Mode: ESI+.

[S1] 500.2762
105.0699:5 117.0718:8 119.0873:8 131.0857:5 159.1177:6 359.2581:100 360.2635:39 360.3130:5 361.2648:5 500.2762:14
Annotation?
lysophosphatidylethanolamine; LPE 20:5; C25H42NO7P; [M+H]+. Elutes at 412 s.
Fragment ions: 105.0699 C8H9+ | 131.0857 C10H11+ | 159.1177 C12H15+ | 359.2581 C23H35O3+ loss of C2H8NO4P | 500.2762 C25H43NO7P+ (precursor)

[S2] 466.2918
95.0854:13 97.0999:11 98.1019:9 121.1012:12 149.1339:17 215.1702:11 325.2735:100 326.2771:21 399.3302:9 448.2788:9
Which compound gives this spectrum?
The ion is C22H45NO7P+. Likely class: Glycerophospholipids. Confidence 0.99. Elutes at 432 s.
Fragment ions: 95.0854 C7H11+ | 121.1012 C9H13+ | 149.1339 C11H17+ | 325.2735 C20H37O3+ loss of C2H8NO4P

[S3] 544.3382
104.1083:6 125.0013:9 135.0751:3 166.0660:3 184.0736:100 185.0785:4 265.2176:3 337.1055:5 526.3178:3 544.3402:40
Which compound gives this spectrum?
lysophosphatidylcholine; LPC 20:4; C28H50NO7P; [M+H]+. The chain is known only by its carbons and double bonds. Elutes at 436 s.
Fragment ions: 104.1083 C5H14NO+ | 125.0013 C2H6O4P+ | 184.0736 C5H15NO4P+ | 544.3402 C28H51NO7P+ (precursor)

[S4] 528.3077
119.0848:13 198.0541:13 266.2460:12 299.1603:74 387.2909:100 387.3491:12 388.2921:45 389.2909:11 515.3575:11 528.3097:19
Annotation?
Lipid: LPE 22:5 (C27H46NO7P, [M+H]+). The chain is known only by its carbons and double bonds. Elutes at 454 s.
Fragment ions: 119.0848 C9H11+ | 299.1603 C12H28O6P+ | 387.2909 C25H39O3+ loss of C2H8NO4P | 528.3097 C27H47NO7P+ (precursor)

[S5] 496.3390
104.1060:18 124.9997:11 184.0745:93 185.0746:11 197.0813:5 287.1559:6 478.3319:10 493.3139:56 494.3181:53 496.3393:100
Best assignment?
lysophosphatidylcholine; LPC 16:0; C24H50NO7P; [M+H]+. Elutes at 458 s.
Fragment ions: 104.1060 C5H14NO+ | 124.9997 C2H6O4P+ | 197.0813 C10H13O4+ | 478.3319 C24H49NO6P+ loss of H2O | 496.3393 C24H51NO7P+ (precursor)

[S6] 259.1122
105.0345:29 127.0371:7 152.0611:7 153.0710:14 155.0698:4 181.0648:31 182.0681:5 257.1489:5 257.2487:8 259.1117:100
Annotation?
C19H15O+; most likely C19H14O as [M+H]+. No structure assigned. Likely class: Benzene and substituted derivatives. Confidence 0.90. Elutes at 473 s.
Fragment ions: 105.0345 C7H5O+ loss of C12H10 | 153.0710 C12H9+ loss of C7H6O | 181.0648 C13H9O+ loss of C6H6 | 259.1117 C19H15O+ (precursor)
Candidates for C19H14O [M+H]+, with the chance of each: O=C(c1ccccc1)c1ccc(-c2ccccc2)cc1, p=0.42 | O=C(c1ccccc1)c1ccc2c3c(cccc13)CC2, p=0.03 | other, p=0.55

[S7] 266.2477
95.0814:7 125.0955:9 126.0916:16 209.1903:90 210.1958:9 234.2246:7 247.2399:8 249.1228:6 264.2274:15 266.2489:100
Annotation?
The ion is C17H32NO+. Confidence 0.92. Elutes at 480 s.
Fragment ions: 125.0955 C8H13O+ loss of C9H19N | 126.0916 C7H12NO+ loss of C10H20 | 209.1903 C14H25O+ loss of C3H7N | 266.2489 C17H32NO+ (precursor)

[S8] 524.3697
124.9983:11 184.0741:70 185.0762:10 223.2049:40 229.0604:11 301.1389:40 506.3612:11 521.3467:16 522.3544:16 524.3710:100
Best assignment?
lysophosphatidylcholine; LPC 18:0; C26H54NO7P; [M+H]+. Elutes at 498 s.
Fragment ions: 184.0741 C5H15NO4P+ | 223.2049 C15H27O+ | 506.3612 C26H53NO6P+ loss of H2O | 524.3710 C26H55NO7P+ (precursor)

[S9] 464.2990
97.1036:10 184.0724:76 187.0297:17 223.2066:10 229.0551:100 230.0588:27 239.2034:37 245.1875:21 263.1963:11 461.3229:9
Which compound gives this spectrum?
Unknown. Elutes at 510 s.

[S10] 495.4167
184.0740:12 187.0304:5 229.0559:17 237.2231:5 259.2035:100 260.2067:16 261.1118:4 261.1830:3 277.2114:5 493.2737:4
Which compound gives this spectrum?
The ion is C32H56NaO2+. Confidence 0.98. Elutes at 538 s.
Fragment ions: 237.2231 C16H29O+ | 259.2035 C16H28NaO+

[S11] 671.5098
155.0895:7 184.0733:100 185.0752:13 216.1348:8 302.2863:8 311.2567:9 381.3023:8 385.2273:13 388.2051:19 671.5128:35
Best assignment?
Fragments are those of a sphingomyelin. Mass fits SM 32:3;O2, C37H71N2O6P, as [M+H]+. Elutes at 596 s.
Fragment ions: 184.0733 C5H15NO4P+ | 302.2863 C21H36N+ | 311.2567 C19H35O3+ | 385.2273 C19H34N2O4P+ | 671.5128 C37H72N2O6P+ (precursor)

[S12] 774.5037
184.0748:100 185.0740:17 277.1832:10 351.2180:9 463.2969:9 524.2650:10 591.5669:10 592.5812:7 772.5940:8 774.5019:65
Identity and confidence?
phosphatidylcholine; PC 36:8; C44H72NO8P; [M+H]+. Elutes at 604 s.
Fragment ions: 351.2180 C20H31O5+ | 463.2969 C27H44O4P+ | 774.5019 C44H73NO8P+ (precursor)

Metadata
Species: Tunicata
Instrument: Bruker Maxis qTOF
Preparation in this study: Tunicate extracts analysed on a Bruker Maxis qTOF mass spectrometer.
Run details: method: Bruker Maxis qTOF; setting: South Africa marine collection; material: tunicate extract
Data set: South African Tunicate Collection
Tags: Tunicates
